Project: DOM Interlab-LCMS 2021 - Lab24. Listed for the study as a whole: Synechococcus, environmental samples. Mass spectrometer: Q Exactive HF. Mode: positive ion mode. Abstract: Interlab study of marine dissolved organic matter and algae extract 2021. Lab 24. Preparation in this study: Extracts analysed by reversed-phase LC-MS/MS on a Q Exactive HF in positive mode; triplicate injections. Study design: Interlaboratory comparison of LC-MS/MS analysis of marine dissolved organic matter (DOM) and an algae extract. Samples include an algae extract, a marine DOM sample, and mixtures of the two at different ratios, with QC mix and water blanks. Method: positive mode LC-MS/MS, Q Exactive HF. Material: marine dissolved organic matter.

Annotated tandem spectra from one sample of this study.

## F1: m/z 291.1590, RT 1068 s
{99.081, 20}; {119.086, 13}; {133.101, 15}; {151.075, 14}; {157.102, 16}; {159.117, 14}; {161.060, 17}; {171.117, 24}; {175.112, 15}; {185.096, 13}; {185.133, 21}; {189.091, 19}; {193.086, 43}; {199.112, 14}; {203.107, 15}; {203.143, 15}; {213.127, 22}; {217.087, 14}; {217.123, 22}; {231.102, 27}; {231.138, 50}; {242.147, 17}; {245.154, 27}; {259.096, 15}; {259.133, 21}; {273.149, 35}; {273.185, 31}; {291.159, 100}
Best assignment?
Ion formula C17H23O4+; adduct and structure open. Estimated probability 1.00.
Peak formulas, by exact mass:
- 99.081 C6H11O+
- 119.086 C9H11+
- 133.101 C10H13+
- 151.075 C9H11O2+
- 157.102 C12H13+
- 159.117 C12H15+
- 161.060 C10H9O2+
- 171.117 C13H15+
- 175.112 C12H15O+
- 185.096 C13H13O+
- 185.133 C14H17+
- 189.091 C12H13O2+
- 193.086 C11H13O3+
- 199.112 C14H15O+
- 203.107 C13H15O2+
- 203.143 C14H19O+
- 213.127 C15H17O+
- 217.087 C13H13O3+
- 217.123 C14H17O2+
- 231.102 C14H15O3+
- 231.138 C15H19O2+
- 245.154 C16H21O2+
- 259.133 C16H19O3+
- 273.149 C17H21O3+
- 291.159 precursor

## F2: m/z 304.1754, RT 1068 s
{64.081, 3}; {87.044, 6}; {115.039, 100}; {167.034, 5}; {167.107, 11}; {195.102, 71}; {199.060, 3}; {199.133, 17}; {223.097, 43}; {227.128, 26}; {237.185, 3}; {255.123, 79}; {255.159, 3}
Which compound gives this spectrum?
Ion C14H26NO6+, likely [M+NH4]+ of C14H22O6; structure open. Estimated probability 0.99.
Peak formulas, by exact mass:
- 87.044 C4H7O2+
- 115.039 C5H7O3+
- 167.034 C8H7O4+
- 167.107 C10H15O2+
- 195.102 C11H15O3+
- 199.133 C11H19O3+
- 223.097 C12H15O4+
- 227.128 C12H19O4+
- 255.123 C13H19O5+

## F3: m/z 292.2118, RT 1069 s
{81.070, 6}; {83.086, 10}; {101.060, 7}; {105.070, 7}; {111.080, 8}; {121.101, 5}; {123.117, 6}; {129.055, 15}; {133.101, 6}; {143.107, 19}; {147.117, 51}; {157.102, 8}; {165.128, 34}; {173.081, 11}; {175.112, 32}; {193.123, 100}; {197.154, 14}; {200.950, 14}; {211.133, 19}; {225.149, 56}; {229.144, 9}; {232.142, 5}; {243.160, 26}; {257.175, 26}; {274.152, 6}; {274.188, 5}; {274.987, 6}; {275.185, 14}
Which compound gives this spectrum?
Ion C14H30NO5+, likely [M+NH4]+ of C14H26O5; structure open. Estimated probability 1.00.
Peak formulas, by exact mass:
- 81.070 C6H9+
- 83.086 C6H11+
- 101.060 C5H9O2+
- 105.070 C8H9+
- 111.080 C7H11O+
- 121.101 C9H13+
- 123.117 C9H15+
- 129.055 C6H9O3+
- 133.101 C10H13+
- 143.107 C8H15O2+
- 147.117 C11H15+
- 157.102 C12H13+
- 165.128 C11H17O+
- 175.112 C12H15O+
- 193.123 C12H17O2+
- 197.154 C12H21O2+
- 211.133 C12H19O3+
- 225.149 C13H21O3+
- 229.144 C12H21O4+
- 243.160 C13H23O4+
- 257.175 C14H25O4+
- 275.185 C14H27O5+

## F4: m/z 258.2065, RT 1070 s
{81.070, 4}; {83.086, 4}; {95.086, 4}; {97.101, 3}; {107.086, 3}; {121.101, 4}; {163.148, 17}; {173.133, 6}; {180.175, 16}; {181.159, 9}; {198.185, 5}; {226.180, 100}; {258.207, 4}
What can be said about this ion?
Ion C14H28NO3+, likely [M+H]+ of C14H27NO3; structure open. Estimated probability 0.99.
Peak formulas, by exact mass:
- 81.070 C6H9+
- 95.086 C7H11+
- 163.148 C12H19+
- 173.133 C13H17+
- 180.175 C12H22N+
- 181.159 C12H21O+
- 198.185 C12H24NO+
- 226.180 C13H24NO2+
- 258.207 precursor
Chance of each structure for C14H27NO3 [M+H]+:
- COC(=O)CCCCCCCCCCCC(N)=O (in silico) (9%)
- 14-amino-14-oxotetradecanoic acid, NC(=O)CCCCCCCCCCCCC(=O)O (in silico) (3%)
- not listed (88%)

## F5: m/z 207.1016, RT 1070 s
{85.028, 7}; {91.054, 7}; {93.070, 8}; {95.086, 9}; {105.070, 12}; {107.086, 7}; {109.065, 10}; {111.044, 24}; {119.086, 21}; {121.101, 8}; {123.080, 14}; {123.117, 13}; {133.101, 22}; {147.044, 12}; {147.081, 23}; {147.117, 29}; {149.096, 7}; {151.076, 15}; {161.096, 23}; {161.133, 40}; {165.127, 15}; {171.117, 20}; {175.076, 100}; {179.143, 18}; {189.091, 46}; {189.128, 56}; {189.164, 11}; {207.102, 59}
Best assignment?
Ion formula C12H15O3+; adduct and structure open. Estimated probability 0.99.
Peak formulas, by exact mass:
- 85.028 C4H5O2+
- 91.054 C7H7+
- 93.070 C7H9+
- 95.086 C7H11+
- 105.070 C8H9+
- 107.086 C8H11+
- 109.065 C7H9O+
- 111.044 C6H7O2+
- 119.086 C9H11+
- 121.101 C9H13+
- 123.080 C8H11O+
- 123.117 C9H15+
- 133.101 C10H13+
- 147.044 C9H7O2+
- 147.081 C10H11O+
- 149.096 C10H13O+
- 151.076 C9H11O2+
- 161.096 C11H13O+
- 175.076 C11H11O2+
- 189.091 C12H13O2+
- 207.102 precursor

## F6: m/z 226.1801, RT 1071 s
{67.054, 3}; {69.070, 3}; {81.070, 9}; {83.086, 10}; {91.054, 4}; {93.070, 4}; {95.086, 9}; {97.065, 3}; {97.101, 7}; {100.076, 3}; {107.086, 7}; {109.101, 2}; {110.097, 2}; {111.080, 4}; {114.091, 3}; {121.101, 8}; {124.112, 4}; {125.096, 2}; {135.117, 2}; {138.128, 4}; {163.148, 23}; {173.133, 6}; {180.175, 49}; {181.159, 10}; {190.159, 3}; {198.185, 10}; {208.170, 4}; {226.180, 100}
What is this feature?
Ion formula C13H24NO2+; adduct and structure open. Estimated probability 1.00.
Peak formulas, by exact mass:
- 67.054 C5H7+
- 69.070 C5H9+
- 81.070 C6H9+
- 83.086 C6H11+
- 91.054 C7H7+
- 93.070 C7H9+
- 95.086 C7H11+
- 97.065 C6H9O+
- 97.101 C7H13+
- 100.076 C5H10NO+
- 107.086 C8H11+
- 109.101 C8H13+
- 110.097 C7H12N+
- 111.080 C7H11O+
- 114.091 C6H12NO+
- 121.101 C9H13+
- 124.112 C8H14N+
- 125.096 C8H13O+
- 135.117 C10H15+
- 138.128 C9H16N+
- 163.148 C12H19+
- 173.133 C13H17+
- 180.175 C12H22N+
- 181.159 C12H21O+
- 190.159 C13H20N+
- 198.185 C12H24NO+
- 208.170 C13H22NO+
- 226.180 precursor

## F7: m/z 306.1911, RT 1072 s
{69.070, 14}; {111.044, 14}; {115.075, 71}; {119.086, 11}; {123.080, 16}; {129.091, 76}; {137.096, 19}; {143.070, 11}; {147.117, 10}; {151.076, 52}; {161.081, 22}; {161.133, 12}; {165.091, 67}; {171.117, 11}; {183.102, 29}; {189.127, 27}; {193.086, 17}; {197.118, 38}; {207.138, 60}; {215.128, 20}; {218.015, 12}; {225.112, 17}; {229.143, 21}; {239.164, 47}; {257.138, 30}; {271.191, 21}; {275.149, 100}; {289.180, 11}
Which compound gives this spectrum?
Ion C14H28NO6+, likely [M+NH4]+ of C14H24O6; structure open. Estimated probability 0.97.
Peak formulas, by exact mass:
- 69.070 C5H9+
- 111.044 C6H7O2+
- 115.075 C6H11O2+
- 119.086 C9H11+
- 123.080 C8H11O+
- 129.091 C7H13O2+
- 137.096 C9H13O+
- 143.070 C7H11O3+
- 147.117 C11H15+
- 151.076 C9H11O2+
- 161.081 C7H13O4+
- 161.133 C12H17+
- 165.091 C10H13O2+
- 171.117 C13H15+
- 189.127 C13H17O+
- 193.086 C11H13O3+
- 197.118 C11H17O3+
- 207.138 C13H19O2+
- 215.128 C11H19O4+
- 225.112 C12H17O4+
- 229.143 C12H21O4+
- 257.138 C13H21O5+
- 275.149 C13H23O6+

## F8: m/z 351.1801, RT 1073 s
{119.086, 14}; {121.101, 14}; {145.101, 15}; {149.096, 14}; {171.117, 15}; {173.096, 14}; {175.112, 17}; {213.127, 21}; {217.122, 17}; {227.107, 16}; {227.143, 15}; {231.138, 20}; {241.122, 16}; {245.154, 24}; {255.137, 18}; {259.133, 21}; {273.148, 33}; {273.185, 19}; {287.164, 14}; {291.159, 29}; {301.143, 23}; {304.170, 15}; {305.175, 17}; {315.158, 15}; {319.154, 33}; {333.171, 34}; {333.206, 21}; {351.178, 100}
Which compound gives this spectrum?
Unknown.

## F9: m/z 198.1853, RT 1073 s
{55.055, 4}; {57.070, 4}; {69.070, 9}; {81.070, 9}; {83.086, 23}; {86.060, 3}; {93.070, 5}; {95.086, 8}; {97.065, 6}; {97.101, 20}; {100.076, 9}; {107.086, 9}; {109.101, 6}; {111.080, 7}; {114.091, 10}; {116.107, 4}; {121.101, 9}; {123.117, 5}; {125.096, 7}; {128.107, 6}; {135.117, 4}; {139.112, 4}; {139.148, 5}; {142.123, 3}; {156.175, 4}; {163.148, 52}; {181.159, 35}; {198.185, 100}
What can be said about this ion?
Level 3: related to the [M+H-H2O]+ ion of 12-Hydroxy lauric acid, O=C(O)CCCCCCCCCCCO, with +HN -O (-0.9840 Da). Ion formula C12H24NO+. Suggests O replaced by NH (such as acid to amide).
Peak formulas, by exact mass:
- 55.055 C4H7+
- 57.070 C4H9+
- 69.070 C5H9+
- 81.070 C6H9+
- 83.086 C6H11+
- 93.070 C7H9+
- 95.086 C7H11+
- 97.065 C6H9O+
- 97.101 C7H13+
- 100.076 C5H10NO+
- 107.086 C8H11+
- 109.101 C8H13+
- 111.080 C7H11O+
- 114.091 C6H12NO+
- 121.101 C9H13+
- 123.117 C9H15+
- 125.096 C8H13O+
- 128.107 C7H14NO+
- 135.117 C10H15+
- 139.112 C9H15O+
- 139.148 C10H19+
- 142.123 C8H16NO+
- 163.148 C12H19+
- 181.159 C12H21O+
- 198.185 precursor

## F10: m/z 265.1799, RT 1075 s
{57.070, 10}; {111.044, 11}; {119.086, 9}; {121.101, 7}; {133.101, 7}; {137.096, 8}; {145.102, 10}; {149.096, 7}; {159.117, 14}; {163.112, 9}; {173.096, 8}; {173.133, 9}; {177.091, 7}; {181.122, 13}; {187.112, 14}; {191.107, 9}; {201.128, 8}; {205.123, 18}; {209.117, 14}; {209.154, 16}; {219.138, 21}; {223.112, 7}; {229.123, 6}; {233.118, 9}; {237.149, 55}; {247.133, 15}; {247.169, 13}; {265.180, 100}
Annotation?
Ion formula C16H25O3+; adduct and structure open. Estimated probability 0.99.
Peak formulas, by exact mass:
- 57.070 C4H9+
- 111.044 C6H7O2+
- 119.086 C9H11+
- 121.101 C9H13+
- 133.101 C10H13+
- 137.096 C9H13O+
- 145.102 C11H13+
- 149.096 C10H13O+
- 159.117 C12H15+
- 163.112 C11H15O+
- 173.133 C13H17+
- 177.091 C11H13O2+
- 181.122 C11H17O2+
- 187.112 C13H15O+
- 191.107 C12H15O2+
- 201.128 C14H17O+
- 205.123 C13H17O2+
- 209.117 C12H17O3+
- 209.154 C13H21O2+
- 219.138 C14H19O2+
- 237.149 C14H21O3+
- 247.169 C16H23O2+
- 265.180 precursor

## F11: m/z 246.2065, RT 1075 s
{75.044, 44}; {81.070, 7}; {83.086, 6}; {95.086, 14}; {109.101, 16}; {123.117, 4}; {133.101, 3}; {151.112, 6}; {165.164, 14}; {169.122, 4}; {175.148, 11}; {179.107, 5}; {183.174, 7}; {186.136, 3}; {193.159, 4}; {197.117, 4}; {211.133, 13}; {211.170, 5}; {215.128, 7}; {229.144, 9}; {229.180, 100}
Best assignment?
Ion formula C13H28NO3+; adduct and structure open. Estimated probability 1.00.
Peak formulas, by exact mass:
- 75.044 C3H7O2+
- 81.070 C6H9+
- 83.086 C6H11+
- 95.086 C7H11+
- 109.101 C8H13+
- 151.112 C10H15O+
- 165.164 C12H21+
- 175.148 C13H19+
- 183.174 C12H23O+
- 211.170 C13H23O2+
- 229.180 C13H25O3+

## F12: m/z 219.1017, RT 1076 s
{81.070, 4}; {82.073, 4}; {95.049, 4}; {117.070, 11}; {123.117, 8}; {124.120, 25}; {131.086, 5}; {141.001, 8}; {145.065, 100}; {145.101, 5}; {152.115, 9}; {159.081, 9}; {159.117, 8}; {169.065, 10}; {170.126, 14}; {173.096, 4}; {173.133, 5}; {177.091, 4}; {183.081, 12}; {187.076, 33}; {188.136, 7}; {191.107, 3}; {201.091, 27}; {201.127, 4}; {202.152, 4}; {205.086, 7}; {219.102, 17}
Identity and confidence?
Ion formula C13H15O3+; adduct and structure open. Estimated probability 0.99.
Peak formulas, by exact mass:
- 95.049 C6H7O+
- 117.070 C9H9+
- 131.086 C10H11+
- 145.065 C10H9O+
- 145.101 C11H13+
- 159.081 C11H11O+
- 169.065 C12H9O+
- 177.091 C11H13O2+
- 183.081 C13H11O+
- 187.076 C12H11O2+
- 201.091 C13H13O2+
- 205.086 C12H13O3+
- 219.102 precursor

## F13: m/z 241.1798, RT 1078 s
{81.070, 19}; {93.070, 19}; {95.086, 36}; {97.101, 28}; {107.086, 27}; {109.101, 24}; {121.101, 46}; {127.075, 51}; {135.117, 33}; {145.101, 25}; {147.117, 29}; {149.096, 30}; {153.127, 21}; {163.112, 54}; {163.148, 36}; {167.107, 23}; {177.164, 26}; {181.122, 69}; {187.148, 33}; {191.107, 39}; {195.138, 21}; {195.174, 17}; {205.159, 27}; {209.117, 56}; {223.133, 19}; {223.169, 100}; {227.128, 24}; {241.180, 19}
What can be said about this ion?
Ion formula C14H25O3+; adduct and structure open. Another ion of the same compound would help confirm this. Estimated probability 0.94.
Peak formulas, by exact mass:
- 81.070 C6H9+
- 93.070 C7H9+
- 95.086 C7H11+
- 97.101 C7H13+
- 107.086 C8H11+
- 109.101 C8H13+
- 121.101 C9H13+
- 127.075 C7H11O2+
- 135.117 C10H15+
- 145.101 C11H13+
- 147.117 C11H15+
- 153.127 C10H17O+
- 163.112 C11H15O+
- 163.148 C12H19+
- 167.107 C10H15O2+
- 177.164 C13H21+
- 181.122 C11H17O2+
- 187.148 C14H19+
- 195.138 C12H19O2+
- 195.174 C13H23O+
- 205.159 C14H21O+
- 223.169 C14H23O2+
- 241.180 precursor

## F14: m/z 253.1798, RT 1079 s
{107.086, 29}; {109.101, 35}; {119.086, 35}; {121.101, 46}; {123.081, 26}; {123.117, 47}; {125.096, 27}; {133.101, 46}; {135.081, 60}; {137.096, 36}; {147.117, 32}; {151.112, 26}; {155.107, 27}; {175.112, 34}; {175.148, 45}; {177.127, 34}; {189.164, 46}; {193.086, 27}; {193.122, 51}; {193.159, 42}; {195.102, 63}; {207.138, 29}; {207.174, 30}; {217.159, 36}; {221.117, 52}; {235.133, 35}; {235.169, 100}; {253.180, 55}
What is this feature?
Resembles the [M+H]+ spectrum of parthenolide (C=C1C(=O)OC2C1CCC(C)=CCCC1(C)OC21, m/z 249.1485); the precursor differs by +H4. That gives C15H24O3 ([M+H]+). The formula is firmer than the structure.
Peak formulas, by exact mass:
- 107.086 C8H11+
- 109.101 C8H13+
- 119.086 C9H11+
- 121.101 C9H13+
- 123.081 C8H11O+
- 123.117 C9H15+
- 125.096 C8H13O+
- 133.101 C10H13+
- 137.096 C9H13O+
- 147.117 C11H15+
- 151.112 C10H15O+
- 155.107 C9H15O2+
- 175.112 C12H15O+
- 175.148 C13H19+
- 177.127 C12H17O+
- 189.164 C14H21+
- 193.122 C12H17O2+
- 193.159 C13H21O+
- 207.138 C13H19O2+
- 207.174 C14H23O+
- 217.159 C15H21O+
- 235.169 C15H23O2+
- 253.180 precursor

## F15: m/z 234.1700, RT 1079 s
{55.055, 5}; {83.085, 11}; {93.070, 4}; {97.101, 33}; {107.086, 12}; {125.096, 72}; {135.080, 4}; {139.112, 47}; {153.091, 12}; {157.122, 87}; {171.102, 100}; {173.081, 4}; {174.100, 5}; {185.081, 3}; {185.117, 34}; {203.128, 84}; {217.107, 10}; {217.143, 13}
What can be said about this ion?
Ion C11H24NO4+, likely [M+NH4]+ of C11H20O4; structure open. Estimated probability 0.98.
Peak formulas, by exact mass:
- 55.055 C4H7+
- 83.085 C6H11+
- 93.070 C7H9+
- 97.101 C7H13+
- 107.086 C8H11+
- 125.096 C8H13O+
- 139.112 C9H15O+
- 153.091 C9H13O2+
- 157.122 C9H17O2+
- 171.102 C9H15O3+
- 185.117 C10H17O3+
- 203.128 C10H19O4+
- 217.143 C11H21O4+

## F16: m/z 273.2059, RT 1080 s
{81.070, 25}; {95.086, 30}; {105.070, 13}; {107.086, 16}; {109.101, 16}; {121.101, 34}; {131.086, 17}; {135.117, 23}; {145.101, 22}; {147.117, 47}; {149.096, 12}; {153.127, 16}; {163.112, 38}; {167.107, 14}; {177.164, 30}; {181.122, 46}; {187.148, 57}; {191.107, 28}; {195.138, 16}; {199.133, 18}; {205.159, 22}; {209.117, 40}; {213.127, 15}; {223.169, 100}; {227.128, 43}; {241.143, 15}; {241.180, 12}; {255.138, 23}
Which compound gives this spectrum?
Ion C15H29O4+, likely [M+H]+ of C15H28O4; structure open. Estimated probability 0.99.
Peak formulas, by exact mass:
- 81.070 C6H9+
- 95.086 C7H11+
- 105.070 C8H9+
- 107.086 C8H11+
- 109.101 C8H13+
- 121.101 C9H13+
- 131.086 C10H11+
- 135.117 C10H15+
- 145.101 C11H13+
- 147.117 C11H15+
- 149.096 C10H13O+
- 153.127 C10H17O+
- 177.164 C13H21+
- 187.148 C14H19+
- 195.138 C12H19O2+
- 199.133 C11H19O3+
- 205.159 C14H21O+
- 223.169 C14H23O2+
- 241.180 C14H25O3+

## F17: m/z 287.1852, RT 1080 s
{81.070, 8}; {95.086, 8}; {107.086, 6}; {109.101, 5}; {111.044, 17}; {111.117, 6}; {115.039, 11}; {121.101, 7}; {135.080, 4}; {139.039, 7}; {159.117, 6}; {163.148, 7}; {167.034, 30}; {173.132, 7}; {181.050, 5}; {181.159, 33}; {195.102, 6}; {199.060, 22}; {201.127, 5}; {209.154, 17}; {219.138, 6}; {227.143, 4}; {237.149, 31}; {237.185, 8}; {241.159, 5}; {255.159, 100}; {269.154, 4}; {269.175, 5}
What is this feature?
Ion C15H27O5+, likely [M+H]+ of C15H26O5; structure open. Estimated probability 0.96.
Peak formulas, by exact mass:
- 81.070 C6H9+
- 95.086 C7H11+
- 107.086 C8H11+
- 109.101 C8H13+
- 111.044 C6H7O2+
- 111.117 C8H15+
- 115.039 C5H7O3+
- 121.101 C9H13+
- 135.080 C9H11O+
- 139.039 C7H7O3+
- 159.117 C12H15+
- 163.148 C12H19+
- 173.132 C13H17+
- 181.159 C12H21O+
- 201.127 C14H17O+
- 209.154 C13H21O2+
- 219.138 C14H19O2+
- 237.149 C14H21O3+
- 255.159 C14H23O4+
- 269.175 C15H25O4+

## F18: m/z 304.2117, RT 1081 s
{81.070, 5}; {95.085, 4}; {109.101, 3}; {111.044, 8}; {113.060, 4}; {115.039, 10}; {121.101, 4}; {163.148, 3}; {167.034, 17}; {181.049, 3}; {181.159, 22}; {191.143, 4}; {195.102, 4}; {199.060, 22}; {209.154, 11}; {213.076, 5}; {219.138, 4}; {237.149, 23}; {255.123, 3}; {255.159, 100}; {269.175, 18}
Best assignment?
Ion C15H30NO5+, likely [M+NH4]+ of C15H26O5; structure open. Estimated probability 0.98.
Peak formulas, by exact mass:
- 81.070 C6H9+
- 111.044 C6H7O2+
- 115.039 C5H7O3+
- 121.101 C9H13+
- 181.159 C12H21O+
- 209.154 C13H21O2+
- 219.138 C14H19O2+
- 237.149 C14H21O3+
- 255.159 C14H23O4+
- 269.175 C15H25O4+

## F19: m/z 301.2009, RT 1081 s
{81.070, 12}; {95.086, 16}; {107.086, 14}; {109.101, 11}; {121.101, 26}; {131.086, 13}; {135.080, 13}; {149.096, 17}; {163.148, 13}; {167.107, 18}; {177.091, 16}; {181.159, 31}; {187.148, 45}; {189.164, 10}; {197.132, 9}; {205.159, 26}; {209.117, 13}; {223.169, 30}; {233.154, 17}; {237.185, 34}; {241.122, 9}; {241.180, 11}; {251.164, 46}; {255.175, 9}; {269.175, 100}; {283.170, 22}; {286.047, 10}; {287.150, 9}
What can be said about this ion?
Ion C16H29O5+, likely [M+H]+ of C16H28O5; structure open. Estimated probability 0.90.
Peak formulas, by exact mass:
- 81.070 C6H9+
- 95.086 C7H11+
- 107.086 C8H11+
- 109.101 C8H13+
- 121.101 C9H13+
- 131.086 C10H11+
- 135.080 C9H11O+
- 149.096 C10H13O+
- 163.148 C12H19+
- 167.107 C10H15O2+
- 181.159 C12H21O+
- 187.148 C14H19+
- 189.164 C14H21+
- 197.132 C15H17+
- 205.159 C14H21O+
- 223.169 C14H23O2+
- 233.154 C15H21O2+
- 237.185 C15H25O2+
- 241.180 C14H25O3+
- 251.164 C15H23O3+
- 269.175 C15H25O4+

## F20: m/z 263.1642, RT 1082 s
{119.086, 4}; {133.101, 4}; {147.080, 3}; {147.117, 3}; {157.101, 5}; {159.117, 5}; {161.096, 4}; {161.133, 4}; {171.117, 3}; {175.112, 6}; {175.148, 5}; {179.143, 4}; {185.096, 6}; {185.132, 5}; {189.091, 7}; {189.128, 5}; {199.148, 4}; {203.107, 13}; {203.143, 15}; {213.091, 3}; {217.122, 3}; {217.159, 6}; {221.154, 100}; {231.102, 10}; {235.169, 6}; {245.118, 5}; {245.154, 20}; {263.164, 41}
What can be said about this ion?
Ion formula C16H23O3+; adduct and structure open. Estimated probability 1.00.
Peak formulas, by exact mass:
- 133.101 C10H13+
- 157.101 C12H13+
- 159.117 C12H15+
- 175.112 C12H15O+
- 175.148 C13H19+
- 179.143 C12H19O+
- 185.096 C13H13O+
- 185.132 C14H17+
- 189.091 C12H13O2+
- 189.128 C13H17O+
- 203.107 C13H15O2+
- 203.143 C14H19O+
- 217.159 C15H21O+
- 221.154 C14H21O2+
- 235.169 C15H23O2+
- 245.154 C16H21O2+
- 263.164 precursor

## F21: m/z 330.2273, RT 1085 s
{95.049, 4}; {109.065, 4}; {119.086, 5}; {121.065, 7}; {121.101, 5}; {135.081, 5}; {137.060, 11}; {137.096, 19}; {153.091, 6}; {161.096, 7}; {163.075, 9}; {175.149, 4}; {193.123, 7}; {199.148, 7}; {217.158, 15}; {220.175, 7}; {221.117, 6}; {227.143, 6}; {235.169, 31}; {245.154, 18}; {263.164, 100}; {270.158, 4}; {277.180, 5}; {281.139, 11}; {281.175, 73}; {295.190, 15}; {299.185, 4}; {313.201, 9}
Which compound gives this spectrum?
Ion formula C17H32NO5+; adduct and structure open. Estimated probability 1.00.
Peak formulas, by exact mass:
- 119.086 C9H11+
- 121.065 C8H9O+
- 121.101 C9H13+
- 135.081 C9H11O+
- 137.060 C8H9O2+
- 137.096 C9H13O+
- 153.091 C9H13O2+
- 161.096 C11H13O+
- 163.075 C10H11O2+
- 175.149 C13H19+
- 199.148 C15H19+
- 217.158 C15H21O+
- 227.143 C16H19O+
- 235.169 C15H23O2+
- 245.154 C16H21O2+
- 263.164 C16H23O3+
- 277.180 C17H25O3+
- 281.175 C16H25O4+
- 295.190 C17H27O4+
- 299.185 C16H27O5+
- 313.201 C17H29O5+

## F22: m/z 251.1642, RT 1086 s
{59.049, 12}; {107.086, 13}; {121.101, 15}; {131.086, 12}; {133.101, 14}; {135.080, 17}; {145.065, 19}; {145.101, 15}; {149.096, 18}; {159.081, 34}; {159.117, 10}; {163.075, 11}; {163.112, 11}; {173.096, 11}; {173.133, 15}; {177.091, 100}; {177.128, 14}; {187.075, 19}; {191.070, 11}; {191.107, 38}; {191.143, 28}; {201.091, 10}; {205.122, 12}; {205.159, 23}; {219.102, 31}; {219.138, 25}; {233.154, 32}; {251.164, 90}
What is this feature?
Ion formula C15H23O3+; adduct and structure open. Estimated probability 1.00.
Peak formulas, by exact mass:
- 59.049 C3H7O+
- 107.086 C8H11+
- 121.101 C9H13+
- 131.086 C10H11+
- 133.101 C10H13+
- 135.080 C9H11O+
- 145.101 C11H13+
- 149.096 C10H13O+
- 159.117 C12H15+
- 163.075 C10H11O2+
- 163.112 C11H15O+
- 173.096 C12H13O+
- 173.133 C13H17+
- 177.091 C11H13O2+
- 177.128 C12H17O+
- 191.107 C12H15O2+
- 191.143 C13H19O+
- 205.122 C13H17O2+
- 205.159 C14H21O+
- 219.138 C14H19O2+
- 233.154 C15H21O2+
- 251.164 precursor
